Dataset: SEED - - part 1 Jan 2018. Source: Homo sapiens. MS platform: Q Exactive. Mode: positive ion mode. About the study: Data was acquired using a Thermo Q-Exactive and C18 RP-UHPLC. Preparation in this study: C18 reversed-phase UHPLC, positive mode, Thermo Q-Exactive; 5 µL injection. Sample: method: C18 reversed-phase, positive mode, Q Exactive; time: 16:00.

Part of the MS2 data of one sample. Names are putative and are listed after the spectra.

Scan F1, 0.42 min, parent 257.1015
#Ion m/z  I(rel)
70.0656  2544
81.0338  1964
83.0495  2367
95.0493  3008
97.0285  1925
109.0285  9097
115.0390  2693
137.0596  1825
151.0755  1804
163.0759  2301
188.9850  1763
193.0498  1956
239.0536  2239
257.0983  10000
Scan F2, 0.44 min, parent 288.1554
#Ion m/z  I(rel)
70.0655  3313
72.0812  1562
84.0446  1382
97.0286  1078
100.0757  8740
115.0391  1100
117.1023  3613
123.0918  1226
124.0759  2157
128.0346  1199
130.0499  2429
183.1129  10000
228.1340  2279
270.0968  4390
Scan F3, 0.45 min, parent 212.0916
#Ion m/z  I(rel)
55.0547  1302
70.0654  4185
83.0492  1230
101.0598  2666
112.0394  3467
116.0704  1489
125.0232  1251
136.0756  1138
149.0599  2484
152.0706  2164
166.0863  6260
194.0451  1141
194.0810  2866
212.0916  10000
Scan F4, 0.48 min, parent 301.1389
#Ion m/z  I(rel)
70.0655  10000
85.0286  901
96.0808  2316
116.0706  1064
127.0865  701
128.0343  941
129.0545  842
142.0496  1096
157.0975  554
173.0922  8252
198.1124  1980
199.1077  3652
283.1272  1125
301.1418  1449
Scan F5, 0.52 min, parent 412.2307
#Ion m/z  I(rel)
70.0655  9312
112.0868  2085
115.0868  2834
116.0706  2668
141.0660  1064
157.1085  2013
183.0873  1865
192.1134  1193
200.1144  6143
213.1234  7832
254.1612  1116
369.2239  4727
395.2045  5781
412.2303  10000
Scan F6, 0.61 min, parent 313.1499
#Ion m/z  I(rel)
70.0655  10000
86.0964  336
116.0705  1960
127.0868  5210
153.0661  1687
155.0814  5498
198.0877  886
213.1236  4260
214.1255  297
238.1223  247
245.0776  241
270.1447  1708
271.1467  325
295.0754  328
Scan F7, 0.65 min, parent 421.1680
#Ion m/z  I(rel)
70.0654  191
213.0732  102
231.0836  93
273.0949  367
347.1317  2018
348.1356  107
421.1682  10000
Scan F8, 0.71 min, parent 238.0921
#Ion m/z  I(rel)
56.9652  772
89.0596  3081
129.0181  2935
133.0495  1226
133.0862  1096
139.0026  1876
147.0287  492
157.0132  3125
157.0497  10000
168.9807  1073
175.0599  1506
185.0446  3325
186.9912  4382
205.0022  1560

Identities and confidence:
F1 (257.1015): Unknown.
F2 (288.1554): C12H22N3O5+; most likely C12H21N3O5 as [M+H]+. No structure assigned. Likely class: Carboxylic acids and derivatives.
Chance of each structure for C12H21N3O5 [M+H]+: CC(=O)NCCCNC(=O)CCC(NC(C)=O)C(=O)O (in silico) (0.15) | other (0.85)
Annotated peaks: 228.1340 C10H18N3O3+ loss of C2H4O2 | 183.1129 C9H15N2O2+ | 130.0499 C5H8NO3+ | 128.0346 C5H6NO3+ | 124.0759 C7H10NO+ | 123.0918 C7H11N2+ | 117.1023 C5H13N2O+ | 115.0391 C5H7O3+ | 100.0757 C5H10NO+ | 97.0286 C5H5O2+ | 84.0446 C4H6NO+ | 72.0812 C4H10N+ | 70.0655 C4H8N+
F3 (212.0916): The ion is C10H14NO4+. Confidence 1.00.
Annotated peaks: 212.0916 C10H14NO4+ (precursor) | 194.0810 C10H12NO3+ loss of H2O | 166.0863 C9H12NO2+ loss of CH2O2 | 152.0706 C8H10NO2+ loss of C2H4O2 | 149.0599 C9H9O2+ loss of CH5NO2 | 136.0756 C8H10NO+ loss of C2H4O3 | 125.0232 C6H5O3+ loss of C4H9NO | 116.0704 C5H10NO2+ loss of C5H4O2 | 112.0394 C5H6NO2+ | 101.0598 C5H9O2+ | 83.0492 C5H7O+ | 70.0654 C4H8N+ | 55.0547 C4H7+
F4 (301.1389): Tentative composition C13H21N2O6+.
Annotated peaks: 301.1418 C13H21N2O6+ (precursor) | 199.1077 C9H15N2O3+ | 198.1124 C10H16NO3+ | 173.0922 C7H13N2O3+ | 157.0975 C7H13N2O2+ | 142.0496 C6H8NO3+ | 129.0545 C6H9O3+ | 128.0343 C5H6NO3+ | 127.0865 C6H11N2O+ | 116.0706 C5H10NO2+ | 96.0808 C6H10N+ | 85.0286 C4H5O2+ | 70.0655 C4H8N+
F5 (412.2307): C17H30N7O5+; most likely C17H29N7O5 as [M+H]+. No structure assigned. Likely class: Polypeptides.
Annotated peaks: 412.2303 C17H30N7O5+ (precursor) | 395.2045 C17H27N6O5+ loss of NH3 | 369.2239 C16H29N6O4+ loss of HNCO | 254.1612 C11H20N5O2+ | 213.1234 C10H17N2O3+ | 200.1144 C7H14N5O2+ | 192.1134 C10H14N3O+ | 183.0873 C7H11N4O2+ | 157.1085 C6H13N4O+ | 141.0660 C6H9N2O2+ | 116.0706 C5H10NO2+ | 115.0868 C5H11N2O+ | 112.0868 C5H10N3+ | 70.0655 C4H8N+
F6 (313.1499): C13H21N4O5+; most likely C13H20N4O5 as [M+H]+. No structure assigned. Likely class: Polypeptides.
Chance of each structure for C13H20N4O5 [M+H]+: NC(=O)NCC(=O)N1CCCC1C(=O)N1CCCC1C(=O)O (in silico) (0.19) | other (0.81)
Annotated peaks: 270.1447 C12H20N3O4+ loss of HNCO | 213.1236 C10H17N2O3+ | 198.0877 C8H12N3O3+ | 155.0814 C7H11N2O2+ | 153.0661 C7H9N2O2+ | 127.0868 C6H11N2O+ | 116.0705 C5H10NO2+ | 70.0655 C4H8N+
F7 (421.1680): C16H30NaO11+; most likely C16H30O11 as [M+Na]+. No structure assigned. Likely class: Organooxygen compounds.
Annotated peaks: 421.1682 C16H30NaO11+ (precursor) | 347.1317 C13H24NaO9+ loss of C3H6O2 | 273.0949 C10H18NaO7+ | 231.0836 C8H16NaO6+ | 213.0732 C8H14NaO5+
F8 (238.0921): C8H16NO7+; most likely C8H12O7 as [M+NH4]+. No structure assigned. Likely class: Carboxylic acids and derivatives.
Annotated peaks: 185.0446 C8H9O5+ loss of 2 H2O + NH3 | 175.0599 C7H11O5+ loss of CH5NO2 | 157.0497 C7H9O4+ loss of CH7NO3 | 157.0132 C6H5O5+ loss of C2H11NO2 | 147.0287 C5H7O5+ loss of C3H9NO2 | 133.0862 C6H13O3+ | 133.0495 C5H9O4+ | 129.0181 C5H5O4+ | 89.0596 C4H9O2+
